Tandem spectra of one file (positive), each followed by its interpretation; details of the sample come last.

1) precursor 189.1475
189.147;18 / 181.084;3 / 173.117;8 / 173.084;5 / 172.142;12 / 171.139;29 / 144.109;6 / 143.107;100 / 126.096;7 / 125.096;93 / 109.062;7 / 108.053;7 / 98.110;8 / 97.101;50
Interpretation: The ion is C10H21O3+. Confidence 1.00. Observed at 239 s.
Assigned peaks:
  97.101 C7H13+ (C3H8O3 lost)
  125.096 C8H13O+ (C2H8O2 lost)
  143.107 C8H15O2+ (C2H6O lost)
  171.139 C10H19O2+ (H2O lost)
  173.117 C9H17O3+ (CH4 lost)
  189.147 C10H21O3+ precursor

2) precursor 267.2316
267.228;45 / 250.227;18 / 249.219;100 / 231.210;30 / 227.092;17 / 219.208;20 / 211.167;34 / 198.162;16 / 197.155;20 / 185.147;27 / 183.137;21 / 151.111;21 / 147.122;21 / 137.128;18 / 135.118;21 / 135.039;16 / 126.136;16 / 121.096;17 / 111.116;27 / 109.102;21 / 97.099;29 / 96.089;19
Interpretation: The ion is C17H31O2+. Confidence 0.99. Observed at 425 s.
Assigned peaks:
  109.102 C8H13+
  111.116 C8H15+
  135.118 C10H15+
  151.111 C10H15O+
  183.137 C11H19O2+ (C6H12 lost)
  197.155 C12H21O2+ (C5H10 lost)
  211.167 C13H23O2+ (C4H8 lost)
  231.210 C17H27+ (2 H2O lost)
  249.219 C17H29O+ (H2O lost)

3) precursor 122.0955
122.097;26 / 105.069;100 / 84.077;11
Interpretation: The ion is C8H12N+. Confidence 0.99. Observed at 55 s.
Assigned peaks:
  105.069 C8H9+ (NH3 lost)
  122.097 C8H12N+ precursor

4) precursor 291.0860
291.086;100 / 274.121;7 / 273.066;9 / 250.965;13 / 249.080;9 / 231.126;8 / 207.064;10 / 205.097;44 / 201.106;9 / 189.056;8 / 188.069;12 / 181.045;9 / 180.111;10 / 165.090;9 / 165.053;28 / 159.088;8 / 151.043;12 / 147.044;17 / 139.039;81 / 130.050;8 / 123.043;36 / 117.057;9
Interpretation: The ion is C15H15O6+. Confidence 1.00. Observed at 114 s.
Structure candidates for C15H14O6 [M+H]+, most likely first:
  epicatechin, Oc1cc(O)c2c(c1)OC(c1ccc(O)c(O)c1)C(O)C2: 0.25
  2-(2,3-dihydroxyphenyl)-3,4-dihydro-2H-chromene-3,5,7-triol, Oc1cc(O)c2c(c1)OC(c1cccc(O)c1O)C(O)C2: 0.08
  3`,4,4`,5,7-Pentahydroxyflavan, Oc1cc(O)c2c(c1)OC(c1ccc(O)c(O)c1)CC2O: 0.04
  other: 0.63
Assigned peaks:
  123.043 C7H7O2+
  139.039 C7H7O3+
  147.044 C9H7O2+
  165.053 C9H9O3+
  207.064 C11H11O4+ (C4H4O2 lost)

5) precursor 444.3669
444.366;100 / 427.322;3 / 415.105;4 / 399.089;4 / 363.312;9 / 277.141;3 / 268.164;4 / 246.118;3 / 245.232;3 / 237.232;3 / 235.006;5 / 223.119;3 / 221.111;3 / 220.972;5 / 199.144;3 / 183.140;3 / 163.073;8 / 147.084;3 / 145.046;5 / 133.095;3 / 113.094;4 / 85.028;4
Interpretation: [M+H]+ of CAR 18:0;O, C25H49NO5 (rule-based lipid annotation). Observed at 372 s.
Assigned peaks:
  85.028 C4H5O2+
  363.312 C20H43O5+ (C5H7N lost)
  444.366 C25H50NO5+ precursor

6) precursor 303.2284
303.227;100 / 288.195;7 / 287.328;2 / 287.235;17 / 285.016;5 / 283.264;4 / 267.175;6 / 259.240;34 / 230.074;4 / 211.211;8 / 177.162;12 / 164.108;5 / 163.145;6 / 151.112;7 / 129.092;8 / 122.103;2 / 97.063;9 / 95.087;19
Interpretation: The ion is C18H32NaO2+. Another ion of the same compound would help confirm this. Confidence 0.98. Observed at 443 s.
Assigned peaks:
  97.063 C4H10NaO+
  129.092 C7H13O2+
  151.112 C10H15O+
  303.227 C18H32NaO2+ precursor

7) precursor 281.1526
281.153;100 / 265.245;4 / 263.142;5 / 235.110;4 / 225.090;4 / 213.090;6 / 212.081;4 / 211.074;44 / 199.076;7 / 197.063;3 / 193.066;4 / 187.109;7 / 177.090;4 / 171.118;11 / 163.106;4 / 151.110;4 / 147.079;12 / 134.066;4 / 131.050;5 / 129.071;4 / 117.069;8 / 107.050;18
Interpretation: The ion is C19H21O2+. Confidence 0.97. Observed at 274 s.
Assigned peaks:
  107.050 C7H7O+
  117.069 C9H9+
  131.050 C9H7O+
  147.079 C10H11O+
  171.118 C13H15+
  177.090 C11H13O2+
  193.066 C14H9O+ (C5H12O lost)
  199.076 C13H11O2+ (C6H10 lost)
  211.074 C14H11O2+ (C5H10 lost)
  213.090 C14H13O2+ (C5H8 lost)
  225.090 C15H13O2+ (C4H8 lost)
  235.110 C17H15O+ (C2H6O lost)
  263.142 C19H19O+ (H2O lost)
  281.153 C19H21O2+ precursor

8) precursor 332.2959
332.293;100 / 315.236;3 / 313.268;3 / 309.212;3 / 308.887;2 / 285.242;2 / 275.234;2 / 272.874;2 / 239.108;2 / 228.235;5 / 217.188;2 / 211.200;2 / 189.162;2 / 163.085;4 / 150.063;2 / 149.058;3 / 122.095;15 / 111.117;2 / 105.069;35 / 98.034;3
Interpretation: The ion is C22H38NO+. Confidence 0.91. Observed at 455 s.
Assigned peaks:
  105.069 C8H9+
  111.117 C8H15+
  189.162 C14H21+
  275.234 C19H31O+ (C3H7N lost)
  332.293 C22H38NO+ precursor

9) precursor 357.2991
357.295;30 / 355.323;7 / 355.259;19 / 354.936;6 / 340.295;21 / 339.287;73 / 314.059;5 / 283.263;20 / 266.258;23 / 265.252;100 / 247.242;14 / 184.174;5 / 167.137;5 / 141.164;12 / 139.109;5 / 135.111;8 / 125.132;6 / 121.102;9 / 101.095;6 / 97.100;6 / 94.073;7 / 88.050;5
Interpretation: Likely formula C21H40O4 ([M+H]+, ion C21H41O4+). Confidence 0.92. Observed at 440 s.
Assigned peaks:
  101.095 C6H13O+
  125.132 C9H17+
  141.164 C10H21+
  247.242 C18H31+
  265.252 C18H33O+ (C3H8O3 lost)
  283.263 C18H35O2+ (C3H6O2 lost)
  339.287 C21H39O3+ (H2O lost)

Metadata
Source: Homo sapiens
MS platform: maXis
Study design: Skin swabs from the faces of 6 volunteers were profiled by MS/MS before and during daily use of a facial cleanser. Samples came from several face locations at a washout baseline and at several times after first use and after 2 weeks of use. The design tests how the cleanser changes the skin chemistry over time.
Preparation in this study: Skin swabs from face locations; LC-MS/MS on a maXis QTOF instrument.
Time: end of washout, week 4
Material: facial skin swab
Treatment: no cleanser (washout, water only)
Data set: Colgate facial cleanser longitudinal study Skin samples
